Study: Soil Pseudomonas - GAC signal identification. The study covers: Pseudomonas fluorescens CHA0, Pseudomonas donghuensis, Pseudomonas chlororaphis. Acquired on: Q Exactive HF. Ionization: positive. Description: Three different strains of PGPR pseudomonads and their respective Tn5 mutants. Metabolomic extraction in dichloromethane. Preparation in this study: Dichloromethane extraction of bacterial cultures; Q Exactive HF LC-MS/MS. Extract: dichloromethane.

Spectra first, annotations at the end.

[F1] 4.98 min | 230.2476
dominant at m/z 57.0705 [C4H9+] 71.0860 [C5H11+] 230.2475 [C14H32NO+ precursor].
major at m/z 85.1016 [C6H13+].
trace at m/z 53.0028 55.0549 69.0704 83.0859.
[F2] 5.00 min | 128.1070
dominant at m/z 72.0813 [C4H10N+] 128.1069 [C7H14NO+ precursor].
major at m/z 55.0549 [C4H7+].
minor at m/z 57.0705 [C4H9+] 58.0294 [C2H4NO+] 60.0450 [C2H6NO+] 69.0704 [C5H9+] 83.0860 [C6H11+].
trace at m/z 86.0967.
[F3] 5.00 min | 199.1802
dominant at m/z 74.0969 [C4H12N+].
major at m/z 100.0760 [C5H10NO+] 199.1803 [C11H23N2O+ precursor].
minor at m/z 72.0449 [C3H6NO+] 83.0860 [C6H11+].
trace at m/z 55.0548 69.0704 117.1021.
[F4] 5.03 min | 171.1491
dominant at m/z 72.0449 [C3H6NO+] 89.0713 [C3H9N2O+] 171.1490 [C9H19N2O+ precursor].
major at m/z 83.0860 [C6H11+].
minor at m/z 55.0549 [C4H7+].
trace at m/z 73.0288 100.1124 113.1076 142.1464.
[F5] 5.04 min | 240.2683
dominant at m/z 55.0549 [C4H7+] 69.0704 [C5H9+] 83.0860 [C6H11+] 240.2683 [C16H34N+ precursor].
major at m/z 57.0705 [C4H9+] 97.1015 [C7H13+].
minor at m/z 71.0860 [C5H11+] 85.1015 [C6H13+] 111.1170 [C8H15+].
trace at m/z 53.0028 60.0656 81.0707 218.8256 218.8518.
[F6] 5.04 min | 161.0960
dominant at m/z 133.0647 [C9H9O+] 161.0959 [C11H13O+ precursor].
minor at m/z 88.0216 91.0542 [C7H7+] 105.0334 [C7H5O+] 105.0697 [C8H9+] 116.0522 119.0855 [C9H11+] 133.1009 [C10H13+].
trace at m/z 112.9863 114.9705 123.0889.
[F7] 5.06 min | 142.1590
dominant at m/z 86.0968 [C5H12N+].
major at m/z 118.9676.
minor at m/z 56.9429 57.0706 [C4H9+] 59.9310 69.0705 [C5H9+] 72.9380 113.9640 131.9741 142.1584 [C9H20N+ precursor].
[F8] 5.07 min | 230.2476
dominant at m/z 57.0705 [C4H9+] 71.0861 [C5H11+] 230.2476 [C14H32NO+ precursor].
major at m/z 85.1016 [C6H13+].
trace at m/z 53.0028 55.0549 69.0704 83.0855 218.9883.
[F9] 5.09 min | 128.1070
dominant at m/z 72.0813 [C4H10N+] 128.1070 [C7H14NO+ precursor].
major at m/z 55.0548 [C4H7+].
minor at m/z 57.0705 [C4H9+] 58.0294 [C2H4NO+] 60.0451 [C2H6NO+] 69.0703 [C5H9+] 83.0858 [C6H11+] 86.0968 [C5H12N+].
[F10] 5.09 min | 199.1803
dominant at m/z 74.0969 [C4H12N+].
major at m/z 100.0759 [C5H10NO+] 199.1803 [C11H23N2O+ precursor].
minor at m/z 72.0449 [C3H6NO+] 83.0860 [C6H11+].
trace at m/z 55.0549 69.0705 117.1024.
[F11] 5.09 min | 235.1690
dominant at m/z 235.1689 [C15H23O2+ precursor].
major at m/z 57.0705 [C4H9+] 179.1065 [C11H15O2+].
minor at m/z 57.0676 225.0078.
trace at m/z 85.0762 106.9666 114.9348 208.7826.
[F12] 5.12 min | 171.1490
dominant at m/z 72.0449 [C3H6NO+] 89.0712 [C3H9N2O+] 171.1489 [C9H19N2O+ precursor].
major at m/z 83.0859 [C6H11+].
minor at m/z 55.0548 [C4H7+].
trace at m/z 100.1122 113.1077 142.1465.
[F13] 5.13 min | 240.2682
dominant at m/z 55.0549 [C4H7+] 69.0704 [C5H9+] 83.0859 [C6H11+] 240.2682 [C16H34N+ precursor].
major at m/z 57.0705 [C4H9+] 97.1014 [C7H13+].
minor at m/z 71.0860 [C5H11+] 85.1016 [C6H13+] 111.1169 [C8H15+].
trace at m/z 53.0028 67.0547 81.0700 158.1535.
[F14] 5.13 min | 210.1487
dominant at m/z 69.0704 [C5H9+] 112.0394 [C5H6NO2+].
major at m/z 57.0703 [C4H9+] 98.0240 [C4H4NO2+] 126.0551 [C6H8NO2+] 140.0704 [C7H10NO2+] 154.0860 [C8H12NO2+] 168.1015 [C9H14NO2+] 210.1477 [C12H20NO2+ precursor].
minor at m/z 55.0548 [C4H7+] 67.0547 [C5H7+] 70.0654 [C4H8N+] 71.0860 [C5H11+] 79.0543 [C6H7+] 81.0700 [C6H9+] 86.0237 [C3H4NO2+] 93.0699 [C7H9+] 95.0854 [C7H11+] 100.0391 [C4H6NO2+] 107.0853 [C8H11+] 111.1168 [C8H15+] 135.1163 [C10H15+].
trace at m/z 83.0855 [C6H11+] 91.0541 [C7H7+] 96.9557 109.1016 [C8H13+].
[F15] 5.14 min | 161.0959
dominant at m/z 133.0646 [C9H9O+] 161.0958 [C11H13O+ precursor].
minor at m/z 88.0217 91.0542 [C7H7+] 92.9285 105.0698 [C8H9+] 119.0853 [C9H11+] 133.1007 [C10H13+].
[F16] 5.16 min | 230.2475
dominant at m/z 57.0705 [C4H9+] 71.0861 [C5H11+] 230.2475 [C14H32NO+ precursor].
major at m/z 85.1016 [C6H13+].
trace at m/z 53.0029 55.0549 69.0703 83.0860 218.9805.
[F17] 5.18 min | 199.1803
dominant at m/z 74.0969 [C4H12N+].
major at m/z 100.0760 [C5H10NO+] 199.1805 [C11H23N2O+ precursor].
minor at m/z 72.0450 [C3H6NO+] 83.0859 [C6H11+].
trace at m/z 55.0548 69.0703 117.1023.
[F18] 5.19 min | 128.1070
dominant at m/z 72.0813 [C4H10N+] 128.1070 [C7H14NO+ precursor].
major at m/z 55.0549 [C4H7+].
minor at m/z 57.0704 [C4H9+] 58.0293 [C2H4NO+] 60.0449 [C2H6NO+] 69.0702 [C5H9+] 83.0860 [C6H11+] 86.0964 [C5H12N+].
trace at m/z 55.0407 58.0656 [C3H8N+] 105.1108.
[F19] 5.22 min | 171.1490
dominant at m/z 72.0449 [C3H6NO+] 89.0713 [C3H9N2O+] 171.1490 [C9H19N2O+ precursor].
major at m/z 83.0860 [C6H11+].
minor at m/z 55.0549 [C4H7+].
trace at m/z 69.0704 100.1120 113.1073 142.1463.
[F20] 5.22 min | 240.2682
dominant at m/z 55.0549 [C4H7+] 69.0704 [C5H9+] 83.0860 [C6H11+] 240.2682 [C16H34N+ precursor].
major at m/z 57.0705 [C4H9+] 97.1015 [C7H13+].
minor at m/z 71.0861 [C5H11+] 85.1017 [C6H13+] 111.1171 [C8H15+].
trace at m/z 60.0655 125.1323 158.1543 210.0707 219.9444 219.9688.

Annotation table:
F1 (230.2476): The ion is C14H32NO+.
F2 (128.1070): The ion is C7H14NO+. Confidence 0.97.
F3 (199.1802): Likely formula C11H22N2O ([M+H]+, ion C11H23N2O+). Confidence 0.96.
Chance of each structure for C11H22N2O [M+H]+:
  3-cyclohexyl-1,1-diethylurea, CCN(CC)C(=O)NC1CCCCC1: 0.20
  something else: 0.80
F4 (171.1491): Likely formula C9H18N2O ([M+H]+, ion C9H19N2O+). Confidence 0.90.
Chance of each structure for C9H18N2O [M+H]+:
  3-Cyclohexyl-1,1-dimethylurea, CN(C)C(=O)NC1CCCCC1: 0.28
  something else: 0.72
F5 (240.2683): The ion is C16H34N+. Confidence 1.00.
F6 (161.0960): The ion is C11H13O+. Confidence 1.00.
F7 (142.1590): The ion is C9H20N+.
F8 (230.2476): The ion is C14H32NO+. Confidence 1.00.
F9 (128.1070): The ion is C7H14NO+. Confidence 0.97.
F10 (199.1803): Likely formula C11H22N2O ([M+H]+, ion C11H23N2O+). Likely class: Organic carbonic acids and derivatives. Confidence 0.96.
Chance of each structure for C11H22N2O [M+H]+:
  3-cyclohexyl-1,1-diethylurea, CCN(CC)C(=O)NC1CCCCC1: 0.20
  something else: 0.80
F11 (235.1690): Likely formula C15H22O2 ([M+H]+, ion C15H23O2+).
Chance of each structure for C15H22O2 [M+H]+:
  3,5-Ditert-butyl-4-hydroxybenzaldehyde, CC(C)(C)c1cc(C=O)cc(C(C)(C)C)c1O: 0.20
  5-butoxy-7-ethyl-3,4-dihydro-2H-chromene, CCCCOc1cc(CC)cc2c1CCCO2: 0.03
  butyl 4-tert-butylbenzoate, CCCCOC(=O)c1ccc(C(C)(C)C)cc1: 0.03
  something else: 0.74
F12 (171.1490): Likely formula C9H18N2O ([M+H]+, ion C9H19N2O+).
Chance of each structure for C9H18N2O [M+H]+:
  3-Cyclohexyl-1,1-dimethylurea, CN(C)C(=O)NC1CCCCC1: 0.28
  something else: 0.72
F13 (240.2682): The ion is C16H34N+.
F14 (210.1487): The ion is C12H20NO2+. Confidence 0.99.
F15 (161.0959): The ion is C11H13O+. Confidence 1.00.
Chance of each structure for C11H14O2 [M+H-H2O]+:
  3-(4-ethylphenyl)propanoic Acid, CCc1ccc(CCC(=O)O)cc1: 0.12
  Ethyl 3-phenylpropionate, CCOC(=O)CCc1ccccc1: 0.06
  something else: 0.82
F16 (230.2475): The ion is C14H32NO+. Confidence 1.00.
F17 (199.1803): Likely formula C11H22N2O ([M+H]+, ion C11H23N2O+).
Chance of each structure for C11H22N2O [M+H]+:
  3-cyclohexyl-1,1-diethylurea, CCN(CC)C(=O)NC1CCCCC1: 0.20
  something else: 0.80
F18 (128.1070): The ion is C7H14NO+. Confidence 0.97.
F19 (171.1490): Likely formula C9H18N2O ([M+H]+, ion C9H19N2O+). Confidence 0.90.
Chance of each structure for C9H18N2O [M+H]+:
  3-Cyclohexyl-1,1-dimethylurea, CN(C)C(=O)NC1CCCCC1: 0.28
  something else: 0.72
F20 (240.2682): The ion is C16H34N+.
